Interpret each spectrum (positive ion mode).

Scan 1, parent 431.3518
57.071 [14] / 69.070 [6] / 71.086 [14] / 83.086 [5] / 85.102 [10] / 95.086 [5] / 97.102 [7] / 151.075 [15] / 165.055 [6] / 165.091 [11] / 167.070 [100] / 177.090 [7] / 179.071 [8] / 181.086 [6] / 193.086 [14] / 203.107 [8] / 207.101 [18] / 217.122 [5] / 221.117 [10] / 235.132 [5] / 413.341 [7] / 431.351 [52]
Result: Composition C28H47O3+; not identified further. Confidence 0.99. Eluted at 505 s.

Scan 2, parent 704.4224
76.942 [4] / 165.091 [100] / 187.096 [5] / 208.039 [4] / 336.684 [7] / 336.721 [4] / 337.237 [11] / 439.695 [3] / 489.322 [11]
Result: Not annotated. Eluted at 324 s.

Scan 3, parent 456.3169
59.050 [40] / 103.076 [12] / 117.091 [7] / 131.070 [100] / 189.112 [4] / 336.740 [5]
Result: C21H46NO9+; most likely C21H42O9 as [M+NH4]+. No structure assigned. Confidence 0.99. Eluted at 375 s.
Ranked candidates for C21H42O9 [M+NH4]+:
CC(O)COC(C)COC(C)COC(C)COC(C)COC(C)COC(C)C(=O)O (in silico): 0.15
CC(O)COC(C)COC(C)COC(C)COC(C)COC(C)COCCC(=O)O: 0.05
other: 0.80

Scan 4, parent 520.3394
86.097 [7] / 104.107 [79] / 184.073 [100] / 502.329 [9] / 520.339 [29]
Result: [M+H]+ of LPC 18:2, C26H50NO7P (rule-based lipid annotation). Eluted at 487 s.

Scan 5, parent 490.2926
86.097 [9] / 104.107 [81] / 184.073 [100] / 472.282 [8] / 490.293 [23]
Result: [M+H]+ of LPC 16:3, C24H44NO7P (rule-based lipid annotation). The chain is known only by its carbons and double bonds. Eluted at 432 s.

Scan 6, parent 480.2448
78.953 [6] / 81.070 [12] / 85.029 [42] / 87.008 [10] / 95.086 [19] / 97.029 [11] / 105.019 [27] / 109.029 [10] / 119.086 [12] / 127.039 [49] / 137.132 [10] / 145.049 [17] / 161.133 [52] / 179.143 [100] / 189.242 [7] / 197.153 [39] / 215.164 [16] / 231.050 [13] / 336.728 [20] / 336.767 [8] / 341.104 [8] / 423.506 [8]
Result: C21H38NO11+; most likely C21H34O11 as [M+NH4]+. No structure assigned. Confidence 0.97. Eluted at 342 s.

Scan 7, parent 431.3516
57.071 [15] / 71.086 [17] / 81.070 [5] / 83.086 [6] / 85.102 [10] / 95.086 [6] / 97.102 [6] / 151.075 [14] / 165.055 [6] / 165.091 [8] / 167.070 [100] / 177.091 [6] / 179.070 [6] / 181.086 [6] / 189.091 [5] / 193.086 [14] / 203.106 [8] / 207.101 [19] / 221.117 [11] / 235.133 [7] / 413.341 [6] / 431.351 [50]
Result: Composition C28H47O3+; not identified further. Confidence 0.99. Eluted at 460 s.

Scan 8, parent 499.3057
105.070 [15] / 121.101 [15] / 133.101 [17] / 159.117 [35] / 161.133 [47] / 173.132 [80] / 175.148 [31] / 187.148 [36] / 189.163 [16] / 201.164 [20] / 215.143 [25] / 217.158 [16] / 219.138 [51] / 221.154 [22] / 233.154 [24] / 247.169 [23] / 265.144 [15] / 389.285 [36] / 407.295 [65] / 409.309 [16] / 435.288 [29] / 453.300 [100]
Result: Composition C30H43O6+; not identified further. Confidence 1.00. Eluted at 331 s.

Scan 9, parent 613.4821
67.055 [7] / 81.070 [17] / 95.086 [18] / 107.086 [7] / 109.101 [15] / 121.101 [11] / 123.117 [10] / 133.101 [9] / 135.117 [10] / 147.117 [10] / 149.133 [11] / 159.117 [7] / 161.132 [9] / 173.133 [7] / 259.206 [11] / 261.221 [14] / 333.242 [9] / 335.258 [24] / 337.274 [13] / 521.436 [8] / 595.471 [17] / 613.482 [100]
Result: Composition C39H65O5+; not identified further. Confidence 1.00. Eluted at 452 s.

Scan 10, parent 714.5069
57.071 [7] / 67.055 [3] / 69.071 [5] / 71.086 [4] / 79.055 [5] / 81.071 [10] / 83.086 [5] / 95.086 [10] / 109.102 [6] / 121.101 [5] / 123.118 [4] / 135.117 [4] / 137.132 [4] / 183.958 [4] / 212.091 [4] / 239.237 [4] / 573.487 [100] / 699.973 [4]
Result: Level 3: PE 34:3 | C39H72NO8P | [M+H]+. Sum composition; the individual chains are not resolved. Eluted at 511 s.

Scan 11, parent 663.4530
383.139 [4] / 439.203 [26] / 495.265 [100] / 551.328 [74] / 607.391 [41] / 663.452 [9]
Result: Tris(2,4-di-tert-butylphenyl)phosphate, C42H63O4P, [M+H]+, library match (level 2). SMILES CC(C)(C)c1ccc(OP(=O)(Oc2ccc(C(C)(C)C)cc2C(C)(C)C)Oc2ccc(C(C)(C)C)cc2C(C)(C)C)c(C(C)(C)C)c1 A positional isomer or stereoisomer could give the same spectrum. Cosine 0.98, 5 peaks. Eluted at 486 s.

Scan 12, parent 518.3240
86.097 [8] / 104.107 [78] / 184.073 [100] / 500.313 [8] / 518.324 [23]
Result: LPC 18:3, C26H48NO7P, [M+H]+; lysophosphatidylcholine by its class-specific fragments. Eluted at 456 s.

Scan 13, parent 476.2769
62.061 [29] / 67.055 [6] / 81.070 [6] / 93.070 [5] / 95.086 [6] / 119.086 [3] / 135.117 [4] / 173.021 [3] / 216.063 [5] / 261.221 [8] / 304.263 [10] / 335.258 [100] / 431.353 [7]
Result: Level 3: LPE 18:3 | C23H42NO7P | [M+H]+. Double-bond position and branching are not determined. Eluted at 454 s.

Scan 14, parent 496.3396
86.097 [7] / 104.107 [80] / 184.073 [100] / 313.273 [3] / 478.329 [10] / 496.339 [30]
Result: [M+H]+ of LPC 16:0, C24H50NO7P (rule-based lipid annotation). The spectrum gives chain length, not branching or attachment site. Eluted at 412 s.

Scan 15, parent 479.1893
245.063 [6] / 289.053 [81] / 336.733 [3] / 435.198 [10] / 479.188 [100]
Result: C22H32NaO10+; most likely C22H32O10 as [M+Na]+. No structure assigned. Confidence 0.97. Eluted at 338 s.
Ranked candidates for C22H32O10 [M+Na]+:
CC1=CC(=O)CC(C)(C)C1C=CC(C)OC1OC(COC(=O)CC(=O)O)C(O)C(O)C1O (in silico): 0.16
CC(=O)C=CC1C(C)=CC(OC2OC(COC(=O)CC(=O)O)C(O)C(O)C2O)CC1(C)C (in silico): 0.03
other: 0.81

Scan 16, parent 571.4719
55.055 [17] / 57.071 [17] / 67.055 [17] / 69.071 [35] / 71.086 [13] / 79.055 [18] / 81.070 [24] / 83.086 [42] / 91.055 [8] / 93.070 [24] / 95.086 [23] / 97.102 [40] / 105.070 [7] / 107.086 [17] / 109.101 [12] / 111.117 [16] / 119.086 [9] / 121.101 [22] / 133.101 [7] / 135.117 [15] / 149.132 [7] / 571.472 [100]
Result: Composition C37H63O4+; not identified further. Likely class: Glycerolipids. Confidence 0.99. Eluted at 506 s.

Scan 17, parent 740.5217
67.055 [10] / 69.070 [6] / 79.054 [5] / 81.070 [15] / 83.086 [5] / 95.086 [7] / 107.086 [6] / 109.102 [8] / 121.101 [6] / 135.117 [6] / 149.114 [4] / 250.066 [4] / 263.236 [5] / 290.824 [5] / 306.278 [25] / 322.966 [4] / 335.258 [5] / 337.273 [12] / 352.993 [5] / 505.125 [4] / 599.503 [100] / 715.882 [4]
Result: PE 36:4, C41H74NO8P, [M+H]+; phosphatidylethanolamine by its class-specific fragments. Only the total of carbons and double bonds is known. Eluted at 508 s.

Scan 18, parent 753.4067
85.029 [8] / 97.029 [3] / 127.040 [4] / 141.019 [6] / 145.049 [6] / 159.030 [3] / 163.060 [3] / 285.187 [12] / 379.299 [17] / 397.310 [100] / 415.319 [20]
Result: Composition C39H61O14+; not identified further. Confidence 0.96. Eluted at 328 s.

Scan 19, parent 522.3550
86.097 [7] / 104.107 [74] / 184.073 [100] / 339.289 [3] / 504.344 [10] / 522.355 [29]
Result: Fragments are those of a lysophosphatidylcholine. Mass fits LPC 18:1, C26H52NO7P, as [M+H]+. The chain is known only by its carbons and double bonds. Eluted at 441 s.

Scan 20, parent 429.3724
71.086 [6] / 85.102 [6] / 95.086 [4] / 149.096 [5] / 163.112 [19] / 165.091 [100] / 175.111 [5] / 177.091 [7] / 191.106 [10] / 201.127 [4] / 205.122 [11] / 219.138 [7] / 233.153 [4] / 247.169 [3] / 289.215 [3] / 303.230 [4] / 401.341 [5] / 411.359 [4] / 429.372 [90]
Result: Composition C29H49O2+; not identified further. Likely class: Prenol lipids. Confidence 0.99. Eluted at 461 s.

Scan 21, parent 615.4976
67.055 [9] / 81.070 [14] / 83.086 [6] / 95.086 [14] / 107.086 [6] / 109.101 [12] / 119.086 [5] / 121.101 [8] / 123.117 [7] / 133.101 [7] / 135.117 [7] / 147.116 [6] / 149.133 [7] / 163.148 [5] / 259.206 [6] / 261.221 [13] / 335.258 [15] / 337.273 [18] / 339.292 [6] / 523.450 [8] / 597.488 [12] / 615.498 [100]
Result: Composition C39H67O5+; not identified further. Confidence 0.99. Eluted at 458 s.

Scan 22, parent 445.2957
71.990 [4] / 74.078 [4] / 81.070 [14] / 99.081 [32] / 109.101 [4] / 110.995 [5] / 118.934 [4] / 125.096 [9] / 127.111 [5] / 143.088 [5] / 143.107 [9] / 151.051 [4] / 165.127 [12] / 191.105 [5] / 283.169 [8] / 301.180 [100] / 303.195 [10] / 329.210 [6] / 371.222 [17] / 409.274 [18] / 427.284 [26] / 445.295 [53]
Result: Composition C27H41O5+; not identified further. Confidence 1.00. Eluted at 320 s.

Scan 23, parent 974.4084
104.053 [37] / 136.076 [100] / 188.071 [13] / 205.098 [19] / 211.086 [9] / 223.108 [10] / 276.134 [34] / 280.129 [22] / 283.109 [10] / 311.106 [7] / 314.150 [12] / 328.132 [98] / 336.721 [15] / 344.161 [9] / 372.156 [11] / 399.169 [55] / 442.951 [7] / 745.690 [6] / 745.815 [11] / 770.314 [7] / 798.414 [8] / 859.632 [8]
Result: Unassigned. Eluted at 355 s.

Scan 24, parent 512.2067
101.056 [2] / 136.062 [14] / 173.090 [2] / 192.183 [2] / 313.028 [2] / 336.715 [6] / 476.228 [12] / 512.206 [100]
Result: Unassigned. Eluted at 358 s.

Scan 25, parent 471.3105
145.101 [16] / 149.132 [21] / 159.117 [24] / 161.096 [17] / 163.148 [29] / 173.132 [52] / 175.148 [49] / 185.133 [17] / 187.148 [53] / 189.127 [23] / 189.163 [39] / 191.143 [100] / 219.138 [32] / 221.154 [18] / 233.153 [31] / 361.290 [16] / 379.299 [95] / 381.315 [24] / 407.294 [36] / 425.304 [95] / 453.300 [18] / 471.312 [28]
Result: Composition C29H43O5+; not identified further. Confidence 1.00. Eluted at 332 s.

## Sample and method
Organism: Atriplex canescens
Acquired on: Orbitrap Fusion
Study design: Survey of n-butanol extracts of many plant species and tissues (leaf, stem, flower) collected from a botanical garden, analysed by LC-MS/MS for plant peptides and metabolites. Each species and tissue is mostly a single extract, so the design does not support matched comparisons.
Setting: botanical garden, adult live plants
Material: leaf
Data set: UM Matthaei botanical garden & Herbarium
